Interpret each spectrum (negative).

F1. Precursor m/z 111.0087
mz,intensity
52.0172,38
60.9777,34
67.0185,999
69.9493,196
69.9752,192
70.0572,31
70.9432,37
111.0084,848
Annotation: Likely formula C5H4O3 ([M-H]-, ion C5H3O3-).
Peak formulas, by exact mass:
- 67.0185: C4H3O- (CO2 lost)
- 111.0084: precursor
Structure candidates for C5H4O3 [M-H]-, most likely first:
- 3-Furoic acid, O=C(O)c1ccoc1 (0.22)
- 2-Furoic acid, O=C(O)c1ccco1 (0.08)
- none of these (0.70)

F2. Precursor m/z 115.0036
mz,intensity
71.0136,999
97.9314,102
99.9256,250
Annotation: Likely formula C4H4O4 ([M-H]-, ion C4H3O4-).
Peak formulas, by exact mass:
- 71.0136: C3H3O2- (CO2 lost)
Structure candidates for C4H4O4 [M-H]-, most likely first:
- Fumaric acid, O=C(O)C=CC(=O)O (0.37)
- 3-hydroxy-4-oxobut-2-enoic acid, O=CC(O)=CC(=O)O (0.07)
- none of these (0.56)

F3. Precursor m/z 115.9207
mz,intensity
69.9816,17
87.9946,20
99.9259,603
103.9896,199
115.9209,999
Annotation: Not annotated.
